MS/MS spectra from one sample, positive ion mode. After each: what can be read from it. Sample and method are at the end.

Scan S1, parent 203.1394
203.1395 3 C9H19N2O3+ (precursor)
186.0765 14
168.0657 2
158.1177 9 C8H16NO2+ loss of CH3NO
142.0502 4
140.0710 4 C7H10NO2+ loss of C2H9NO
130.0502 10 C5H8NO3+ loss of C4H11N
126.0553 2
114.0552 10 C5H8NO2+ loss of C4H11NO
109.0650 2
109.0286 2
102.0551 2
99.0441 3
97.0285 3
90.0550 2
87.0999 6
86.0965 100 C5H12N+
86.0602 2
85.0285 2
84.0445 7 C4H6NO+
69.0702 2
60.0448 3
ID: C9H19N2O3+; most likely C9H18N2O3 as [M+H]+. No structure assigned. Retention time: 0.4 min.
Possible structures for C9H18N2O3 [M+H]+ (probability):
- Leu-ala, CC(C)CC(N)C(=O)NC(C)C(=O)O 0.21
- H-ile-ala-oh, CCC(C)C(N)C(=O)NC(C)C(=O)O 0.06
- not listed 0.73

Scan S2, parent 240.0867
240.0867 19 C11H14NO5+ (precursor)
222.1125 3
222.0760 3
205.0709 4
196.0974 6 C10H14NO3+ loss of CO2
194.1181 3
194.0816 7 C10H12NO3+ loss of CH2O2
187.0604 4
166.0501 2
150.0552 3
141.0378 6
140.0346 100 C6H6NO3+
136.0760 2
130.0864 2
127.0392 7 C6H7O3+
126.0915 3
112.0394 4
111.0442 7 C6H7O2+
109.0286 6 C6H5O2+
101.0598 23 C5H9O2+
99.0441 3
97.0285 8 C5H5O2+
96.0443 2
89.0597 5 C4H9O2+
87.0441 2
85.0285 3
84.0809 3
83.0492 4 C5H7O+
81.0336 2
73.0287 3
69.0339 2
58.0656 2
55.0547 11 C4H7+
ID: C11H14NO5+; most likely C11H13NO5 as [M+H]+. No structure assigned. Retention time: 0.4 min.

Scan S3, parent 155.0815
155.0816 55 C7H11N2O2+ (precursor)
139.0757 15
139.0030 9
138.0917 16
138.0553 68 C7H8NO2+ loss of NH3
137.0713 100 C7H9N2O+ loss of H2O
136.0761 35
132.9586 10
126.0552 13 C6H8NO2+ loss of CH3N
122.0966 6
113.9639 29
111.0806 11
111.0442 11 C6H7O2+ loss of CH4N2
111.0078 9
110.0965 11
110.0714 76
110.0602 25 C6H8NO+ loss of CH3NO
109.0649 17
97.0649 19 C6H9O+ loss of CH2N2O
97.0397 7 C4H5N2O+ loss of C3H6O
97.0285 13 C5H5O2+ loss of C2H6N2
96.0808 11 C6H10N+ loss of CHNO2
95.0604 43 C5H7N2+ loss of C2H4O2
95.0492 23 C6H7O+ loss of CH4N2O
93.0699 8
87.0441 8 C4H7O2+ loss of C3H4N2
83.0493 8 C5H7O+ loss of C2H4N2O
82.0653 13 C5H8N+ loss of C2H3NO2
81.0700 13 C6H9+ loss of CH2N2O2
79.0214 47
72.9374 13
71.0495 7 C4H7O+ loss of C3H4N2O
70.0654 9 C4H8N+ loss of C3H3NO2
69.0338 9 C4H5O+ loss of C3H6N2O
67.0546 9 C5H7+ loss of C2H4N2O2
58.0656 10 C3H8N+ loss of C4H3NO2
ID: The ion is C7H11N2O2+. Retention time: 0.3 min.

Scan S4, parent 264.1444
264.1447 4 C11H22NO6+ (precursor)
247.1372 12
246.1337 87 C11H20NO5+ loss of H2O
229.1269 5
228.1232 32 C11H18NO4+ loss of 2 H2O
219.1422 4
218.1388 23 C10H20NO4+ loss of CH2O2
210.1130 3
201.1321 13
200.1287 100 C10H18NO3+ loss of CH2O2 + H2O
190.0715 5 C7H12NO5+ loss of C4H10O
183.1019 3
182.1180 12 C10H16NO2+ loss of CH6O4
182.0813 3
170.9968 3
165.0911 3
164.1073 3
144.9811 3
144.1022 3
144.0481 22
132.1022 6 C6H14NO2+
131.0581 15
128.1073 5 C7H14NO+
123.0749 4
122.0715 91
99.0441 3
98.9754 4
98.0965 4
97.0286 3
88.0394 7 C3H6NO2+
87.0442 3
87.0315 7
86.0965 24 C5H12N+
85.0285 3
84.0809 3
81.0337 3
ID: C11H22NO6+; most likely C11H21NO6 as [M+H]+. No structure assigned. Retention time: 0.4 min.
Possible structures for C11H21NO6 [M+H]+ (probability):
- CC(C)CC(NCC(=O)C(O)C(O)CO)C(=O)O 0.19
- CC(C)CC(NCC1(O)OCC(O)C1O)C(=O)O (in silico) 0.06
- not listed 0.75

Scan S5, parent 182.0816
182.0815 34 C9H12NO3+ (precursor)
166.0579 4
166.0500 20 C8H8NO3+ loss of CH4
165.0547 39 C9H9O3+ loss of NH3
164.0706 19 C9H10NO2+ loss of H2O
159.9691 5
159.0132 4
154.0351 3
148.0476 2
148.0395 5 C8H6NO2+ loss of CH6O
147.0443 18 C9H7O2+ loss of H2O + NH3
141.9588 10
137.0793 9
136.0760 100 C8H10NO+ loss of CH2O2
131.9745 7
126.0552 6 C6H8NO2+ loss of C3H4O
124.0760 3
124.0476 3
123.0806 3
123.0442 36 C7H7O2+ loss of C2H5NO
119.0494 21 C8H7O+ loss of CH5NO2
113.9638 43
108.0445 8 C6H6NO+ loss of C3H6O2
96.0444 6 C5H6NO+ loss of C4H6O2
95.0855 2
95.0491 5 C6H7O+ loss of C3H5NO2
91.0542 5 C7H7+ loss of C2H5NO3
90.9477 2
87.0441 7 C4H7O2+ loss of C5H5NO
86.0318 2
85.0285 3
83.0493 3
82.0652 3
72.9374 5
69.0338 6 C4H5O+
ID: The ion is C9H12NO3+. Retention time: 0.4 min.

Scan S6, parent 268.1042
268.1044 11 C10H14N5O4+ (precursor)
152.0568 8 C5H6N5O+
137.0462 45 C5H5N4O+
136.0621 100 C5H6N5+ protonated adenine
85.0285 3
ID: C10H13N5O4, seen as [M+H]+; assigned to Adenosine, Nc1ncnc2c1ncn2C1OC(CO)C(O)C1O. Class: Purine nucleosides. Retention time: 0.4 min.
Possible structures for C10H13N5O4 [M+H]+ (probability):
- Adenosine, Nc1ncnc2c1ncn2C1OC(CO)C(O)C1O 0.91
- not listed 0.09

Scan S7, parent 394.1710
376.1231 4
358.1134 3
311.1597 11
238.0713 4
198.0849 8
198.0765 3
197.0813 100 C10H13O4+
196.0611 6 C9H10NO4+
182.0451 3
180.0738 4
179.0704 30 C10H11O3+
179.0343 18 C9H7O4+
178.0503 4 C9H8NO3+
167.0706 3
166.0725 5
166.0582 3
165.0548 33 C9H9O3+
164.1072 3
151.0391 11 C8H7O3+
150.0549 4
147.0444 20 C9H7O2+
145.0499 3
138.0635 4
137.0601 45 C8H9O2+
133.0288 5 C8H5O2+
132.1023 8
127.0392 5 C6H7O3+
119.0494 7 C8H7O+
109.0649 8 C7H9O+
109.0286 3
97.0284 4 C5H5O2+
91.0543 4
86.0966 10
85.0286 11 C4H5O2+
84.0809 4
60.0448 5
ID: C16H28NO10+; most likely C16H24O10 as [M+NH4]+. No structure assigned. Retention time: 0.4 min.
Possible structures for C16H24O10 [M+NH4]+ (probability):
- Guaiacylglycerol 2-glucoside, COc1cc(C(O)C(CO)OC2OC(CO)C(O)C(O)C2O)ccc1O 0.06
- COc1cc(C(O)C(O)CO)ccc1OC1OC(CO)C(O)C(O)C1O 0.06
- not listed 0.88

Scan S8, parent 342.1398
326.1235 30
308.1128 16
306.1187 7 C12H20NO8+ loss of 2 H2O
280.1180 14
210.0876 24
210.0625 30
210.0513 13
192.0518 6
182.0817 12 C9H12NO3+
180.0869 12 C6H14NO5+
165.0547 13 C9H9O3+
164.0568 9
163.0601 24 C6H11O5+
162.0761 26 C6H12NO4+
159.0652 19 C7H11O4+
148.0759 10
147.0656 7 C6H11O4+
145.0498 54 C6H9O4+
144.0658 14
136.0761 10
128.0425 6
127.0393 96 C6H7O3+
123.0443 6 C7H7O2+
115.0392 10 C5H7O3+
113.0598 11 C6H9O2+
109.0285 12 C6H5O2+
104.1071 6
103.0391 40 C4H7O3+
101.0598 19 C5H9O2+
99.0441 17 C5H7O2+
97.0285 44 C5H5O2+
91.0390 11 C3H7O3+
85.0285 100 C4H5O2+
81.0336 7 C5H5O+
69.0338 23 C4H5O+
61.0288 8 C2H5O2+
ID: The ion is C12H24NO10+. Retention time: 0.3 min.

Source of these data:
Organism: Homo sapiens
Acquired on: Q Exactive
Study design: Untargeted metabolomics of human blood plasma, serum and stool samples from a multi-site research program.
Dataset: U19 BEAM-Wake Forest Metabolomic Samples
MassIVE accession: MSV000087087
